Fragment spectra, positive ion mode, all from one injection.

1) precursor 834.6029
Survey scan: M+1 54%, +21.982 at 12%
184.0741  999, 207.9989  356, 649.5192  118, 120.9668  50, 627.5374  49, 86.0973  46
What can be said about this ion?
[M+H]+ of PC 40:6, C48H84NO8P (rule-based lipid annotation). It comes off at 559 s. CE 25.
Peaks: 86.0973 C5H12N+ | 184.0741 C5H15NO4P+ | 627.5374 C41H71O4+ | 649.5192 C36H74O7P+

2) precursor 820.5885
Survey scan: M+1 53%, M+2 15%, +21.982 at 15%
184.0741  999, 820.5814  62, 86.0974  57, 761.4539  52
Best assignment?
The ion is C47H83NO8P+. Confidence 0.99. It comes off at 563 s. CE 25.
Peaks: 86.0974 C5H12N+ | 184.0741 C5H15NO4P+

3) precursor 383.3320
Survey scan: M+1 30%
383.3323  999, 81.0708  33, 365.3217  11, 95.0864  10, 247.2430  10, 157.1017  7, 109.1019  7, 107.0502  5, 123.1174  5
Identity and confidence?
The ion is C27H43O+. Likely class: Steroids and steroid derivatives. Confidence 1.00. It comes off at 571 s. CE 25.
Peaks: 81.0708 C6H9+ | 95.0864 C7H11+ | 107.0502 C7H7O+ | 109.1019 C8H13+ | 123.1174 C9H15+ | 157.1017 C12H13+ | 247.2430 C18H31+ | 365.3217 C27H41+ (H2O lost) | 383.3323 C27H43O+ (precursor)

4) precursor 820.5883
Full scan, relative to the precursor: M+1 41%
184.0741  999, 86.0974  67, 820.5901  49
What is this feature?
Likely formula C47H82NO8P ([M+H]+, ion C47H83NO8P+). Confidence 0.96. It comes off at 556 s. CE 25.
Peaks: 86.0974 C5H12N+ | 184.0741 C5H15NO4P+ | 820.5901 C47H83NO8P+ (precursor)

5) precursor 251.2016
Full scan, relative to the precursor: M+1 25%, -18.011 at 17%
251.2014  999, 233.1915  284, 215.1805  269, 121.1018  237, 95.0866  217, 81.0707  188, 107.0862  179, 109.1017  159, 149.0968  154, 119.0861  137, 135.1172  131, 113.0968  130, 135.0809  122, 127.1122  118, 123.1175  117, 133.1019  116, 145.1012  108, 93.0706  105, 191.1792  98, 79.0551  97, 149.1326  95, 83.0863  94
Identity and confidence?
The ion is C16H27O2+. Confidence 1.00. It comes off at 565 s. CE 25.
Peaks: 79.0551 C6H7+ | 81.0707 C6H9+ | 83.0863 C6H11+ | 93.0706 C7H9+ | 95.0866 C7H11+ | 107.0862 C8H11+ | 109.1017 C8H13+ | 113.0968 C7H13O+ | 119.0861 C9H11+ | 121.1018 C9H13+ | 123.1175 C9H15+ | 127.1122 C8H15O+ | 133.1019 C10H13+ | 135.0809 C9H11O+ | 135.1172 C10H15+ | 149.0968 C10H13O+ | 215.1805 C16H23+ (2 H2O lost) | 233.1915 C16H25O+ (H2O lost) | 251.2014 C16H27O2+ (precursor)

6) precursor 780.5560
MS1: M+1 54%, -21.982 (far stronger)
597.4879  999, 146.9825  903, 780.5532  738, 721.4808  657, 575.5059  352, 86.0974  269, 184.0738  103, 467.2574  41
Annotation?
Likely formula C42H80NO8P ([M+Na]+, ion C42H80NNaO8P+). Confidence 0.98. It comes off at 548 s. CE 25.
Peaks: 86.0974 C5H12N+ | 146.9825 C2H5NaO4P+ | 467.2574 C23H41NaO6P+ | 721.4808 C39H71NaO8P+ (C3H9N lost) | 780.5532 C42H80NNaO8P+ (precursor)

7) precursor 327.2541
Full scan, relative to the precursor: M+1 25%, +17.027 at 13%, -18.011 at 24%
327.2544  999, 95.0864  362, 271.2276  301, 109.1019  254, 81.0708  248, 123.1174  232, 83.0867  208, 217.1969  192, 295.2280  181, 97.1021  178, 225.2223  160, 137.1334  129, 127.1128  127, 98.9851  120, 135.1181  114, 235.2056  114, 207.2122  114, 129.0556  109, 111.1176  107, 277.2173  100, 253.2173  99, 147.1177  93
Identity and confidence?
The ion is C19H35O4+. Confidence 0.97. It comes off at 567 s. CE 25.
Peaks: 81.0708 C6H9+ | 83.0867 C6H11+ | 95.0864 C7H11+ | 97.1021 C7H13+ | 109.1019 C8H13+ | 111.1176 C8H15+ | 123.1174 C9H15+ | 127.1128 C8H15O+ | 129.0556 C6H9O3+ | 135.1181 C10H15+ | 137.1334 C10H17+ | 147.1177 C11H15+ | 207.2122 C15H27+ | 217.1969 C16H25+ | 225.2223 C15H29O+ | 253.2173 C16H29O2+ (C3H6O2 lost) | 277.2173 C18H29O2+ (CH6O2 lost) | 295.2280 C18H31O3+ (CH4O lost) | 327.2544 C19H35O4+ (precursor)

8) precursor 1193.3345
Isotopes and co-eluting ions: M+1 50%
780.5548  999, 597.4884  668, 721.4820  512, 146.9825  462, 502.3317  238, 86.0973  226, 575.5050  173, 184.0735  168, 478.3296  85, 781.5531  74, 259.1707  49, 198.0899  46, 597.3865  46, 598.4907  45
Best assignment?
Not annotated. It comes off at 557 s. CE 25.

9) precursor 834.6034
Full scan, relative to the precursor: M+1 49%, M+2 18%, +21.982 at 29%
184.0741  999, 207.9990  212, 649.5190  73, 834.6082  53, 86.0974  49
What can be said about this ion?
PC 40:6, C48H84NO8P, [M+H]+; phosphatidylcholine by its class-specific fragments. It comes off at 566 s. CE 25.
Peaks: 86.0974 C5H12N+ | 184.0741 C5H15NO4P+ | 834.6082 C48H85NO8P+ (precursor)

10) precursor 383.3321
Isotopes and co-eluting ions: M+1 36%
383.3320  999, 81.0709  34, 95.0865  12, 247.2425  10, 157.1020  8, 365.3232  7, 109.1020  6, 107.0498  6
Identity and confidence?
The ion is C27H43O+. Confidence 1.00. It comes off at 558 s. CE 25.
Peaks: 81.0709 C6H9+ | 95.0865 C7H11+ | 107.0498 C7H7O+ | 109.1020 C8H13+ | 157.1020 C12H13+ | 365.3232 C27H41+ (H2O lost) | 383.3320 C27H43O+ (precursor)

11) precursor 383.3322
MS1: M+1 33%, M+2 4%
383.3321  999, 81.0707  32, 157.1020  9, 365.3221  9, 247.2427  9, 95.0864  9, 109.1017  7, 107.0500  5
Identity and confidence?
The ion is C27H43O+. Confidence 1.00. It comes off at 564 s. CE 25.
Peaks: 81.0707 C6H9+ | 95.0864 C7H11+ | 107.0500 C7H7O+ | 109.1017 C8H13+ | 157.1020 C12H13+ | 365.3221 C27H41+ (H2O lost) | 383.3321 C27H43O+ (precursor)

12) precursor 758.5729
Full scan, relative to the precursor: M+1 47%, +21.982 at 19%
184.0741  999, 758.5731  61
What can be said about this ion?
[M+H]+ of PC 34:2, C42H80NO8P. Confidence 0.99. It comes off at 569 s. CE 25.
Peaks: 184.0741 C5H15NO4P+ | 758.5731 C42H81NO8P+ (precursor)

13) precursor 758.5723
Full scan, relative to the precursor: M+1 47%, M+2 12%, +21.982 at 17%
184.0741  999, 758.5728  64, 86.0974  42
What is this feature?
[M+H]+ of PC 34:2, C42H80NO8P. Confidence 0.99. It comes off at 562 s. CE 25.
Peaks: 86.0974 C5H12N+ | 184.0741 C5H15NO4P+ | 758.5728 C42H81NO8P+ (precursor)

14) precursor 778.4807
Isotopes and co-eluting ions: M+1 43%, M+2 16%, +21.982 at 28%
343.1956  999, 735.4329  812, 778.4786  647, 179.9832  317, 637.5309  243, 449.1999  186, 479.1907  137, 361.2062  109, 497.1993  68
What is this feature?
No annotation. It comes off at 564 s. CE 25.

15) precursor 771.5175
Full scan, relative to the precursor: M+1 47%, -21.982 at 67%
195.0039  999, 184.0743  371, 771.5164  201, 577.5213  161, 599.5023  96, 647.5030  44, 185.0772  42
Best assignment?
No annotation. It comes off at 553 s. CE 25.

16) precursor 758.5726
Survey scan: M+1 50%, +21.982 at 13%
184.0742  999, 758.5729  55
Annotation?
[M+H]+ of PC 34:2, C42H80NO8P. Confidence 0.99. It comes off at 549 s. CE 25.
Peaks: 184.0742 C5H15NO4P+ | 758.5729 C42H81NO8P+ (precursor)

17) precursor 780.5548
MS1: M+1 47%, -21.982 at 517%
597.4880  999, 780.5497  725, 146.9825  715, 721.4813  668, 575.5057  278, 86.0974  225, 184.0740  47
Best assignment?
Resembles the [M+Na]+ spectrum of PC 34:1 (m/z 782.5670); the precursor differs by -H2. Ion C42H80NNaO8P+, neutral C42H80NO8P. Likely change: two fewer hydrogens (one more ring or double bond). It comes off at 569 s. CE 25.
Peaks: 86.0974 C5H12N+ | 146.9825 C2H5NaO4P+ | 721.4813 C39H71NaO8P+ (C3H9N lost) | 780.5497 C42H80NNaO8P+ (precursor)

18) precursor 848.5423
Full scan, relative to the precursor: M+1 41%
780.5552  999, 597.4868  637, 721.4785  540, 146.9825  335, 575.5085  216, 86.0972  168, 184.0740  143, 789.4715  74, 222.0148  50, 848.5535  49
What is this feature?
The ion is C45H80NNaO10P+. This ion alone may not settle the call. Confidence 0.95. It comes off at 564 s. CE 25.
Peaks: 86.0972 C5H12N+ | 146.9825 C2H5NaO4P+ | 222.0148 C4H10NNaO6P+ | 575.5085 C37H67O4+ | 789.4715 C42H71NaO10P+ (C3H9N lost) | 848.5535 C45H80NNaO10P+ (precursor)

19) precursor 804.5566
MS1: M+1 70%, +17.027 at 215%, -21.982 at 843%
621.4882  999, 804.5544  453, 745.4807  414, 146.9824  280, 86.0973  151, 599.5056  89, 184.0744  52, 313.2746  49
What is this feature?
Likely formula C44H80NO8P ([M+Na]+, ion C44H80NNaO8P+). Confidence 0.94. It comes off at 560 s. CE 25.
Peaks: 86.0973 C5H12N+ | 146.9824 C2H5NaO4P+ | 599.5056 C37H68NaO4+ | 804.5544 C44H80NNaO8P+ (precursor)

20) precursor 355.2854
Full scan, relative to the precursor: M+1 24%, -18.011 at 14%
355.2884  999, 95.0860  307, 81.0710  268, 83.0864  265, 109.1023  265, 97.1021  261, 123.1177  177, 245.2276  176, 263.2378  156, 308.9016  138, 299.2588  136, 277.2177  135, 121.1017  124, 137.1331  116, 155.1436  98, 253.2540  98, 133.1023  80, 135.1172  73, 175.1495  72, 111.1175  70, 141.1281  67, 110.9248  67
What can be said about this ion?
The ion is C21H39O4+. Confidence 0.99. It comes off at 564 s. CE 25.
Peaks: 81.0710 C6H9+ | 83.0864 C6H11+ | 95.0860 C7H11+ | 97.1021 C7H13+ | 109.1023 C8H13+ | 111.1175 C8H15+ | 121.1017 C9H13+ | 123.1177 C9H15+ | 133.1023 C10H13+ | 135.1172 C10H15+ | 137.1331 C10H17+ | 141.1281 C9H17O+ | 155.1436 C10H19O+ | 175.1495 C13H19+ | 245.2276 C18H29+ | 253.2540 C17H33O+ | 277.2177 C18H29O2+ (C3H10O2 lost) | 355.2884 C21H39O4+ (precursor)

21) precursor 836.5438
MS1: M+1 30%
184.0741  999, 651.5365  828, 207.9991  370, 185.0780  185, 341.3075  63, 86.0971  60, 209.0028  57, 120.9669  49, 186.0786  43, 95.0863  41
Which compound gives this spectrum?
phosphatidylserine; PS 40:6; C46H78NO10P; [M+H]+. Sum composition; the individual chains are not resolved. It comes off at 560 s. CE 25.
Peaks: 95.0863 C7H11+ | 341.3075 C21H41O3+

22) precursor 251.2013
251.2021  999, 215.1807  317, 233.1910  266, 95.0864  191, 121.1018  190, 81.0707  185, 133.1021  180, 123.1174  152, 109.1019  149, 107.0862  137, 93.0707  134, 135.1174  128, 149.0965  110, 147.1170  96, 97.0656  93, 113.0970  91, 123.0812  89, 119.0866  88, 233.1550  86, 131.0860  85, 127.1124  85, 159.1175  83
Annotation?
The ion is C16H27O2+. Confidence 1.00. It comes off at 558 s. CE 25.
Peaks: 81.0707 C6H9+ | 93.0707 C7H9+ | 95.0864 C7H11+ | 97.0656 C6H9O+ | 107.0862 C8H11+ | 109.1019 C8H13+ | 113.0970 C7H13O+ | 119.0866 C9H11+ | 121.1018 C9H13+ | 123.0812 C8H11O+ | 123.1174 C9H15+ | 127.1124 C8H15O+ | 131.0860 C10H11+ | 133.1021 C10H13+ | 135.1174 C10H15+ | 147.1170 C11H15+ | 149.0965 C10H13O+ | 215.1807 C16H23+ (2 H2O lost) | 233.1910 C16H25O+ (H2O lost) | 251.2021 C16H27O2+ (precursor)

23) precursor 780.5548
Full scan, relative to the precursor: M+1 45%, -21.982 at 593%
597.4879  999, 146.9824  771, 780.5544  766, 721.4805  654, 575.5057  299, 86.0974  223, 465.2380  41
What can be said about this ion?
Likely formula C42H80NO8P ([M+Na]+, ion C42H80NNaO8P+). Confidence 0.98. It comes off at 562 s. CE 25.
Peaks: 86.0974 C5H12N+ | 146.9824 C2H5NaO4P+ | 780.5544 C42H80NNaO8P+ (precursor)

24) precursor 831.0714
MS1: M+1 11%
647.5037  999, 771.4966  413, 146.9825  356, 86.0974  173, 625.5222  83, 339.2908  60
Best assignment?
No confident match or formula. It comes off at 550 s. CE 25.

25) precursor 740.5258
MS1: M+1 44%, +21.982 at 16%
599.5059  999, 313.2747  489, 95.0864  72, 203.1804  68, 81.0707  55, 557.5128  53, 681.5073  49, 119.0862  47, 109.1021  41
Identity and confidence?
Level 3: PE 36:4 | C41H74NO8P | [M+H]+. It comes off at 569 s. CE 25.
Peaks: 81.0707 C6H9+ | 95.0864 C7H11+ | 109.1021 C8H13+ | 119.0862 C9H11+ | 203.1804 C15H23+ | 599.5059 C39H67O4+

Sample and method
Organism or sample type: Mus musculus
Mass spectrometer: Thermo Q Exactive Plus Orbitrap
Sample metadata: method: positive mode, reversed phase C18; treatment: high-fat diet; material: liver; time: 16 weeks; genotype: LBP overexpression knock-in (LBP KI/KI); chromatography: Reversed phase; ACQUITY UPLC CSH C18 (100 x 2.1mm,1.7um)
Data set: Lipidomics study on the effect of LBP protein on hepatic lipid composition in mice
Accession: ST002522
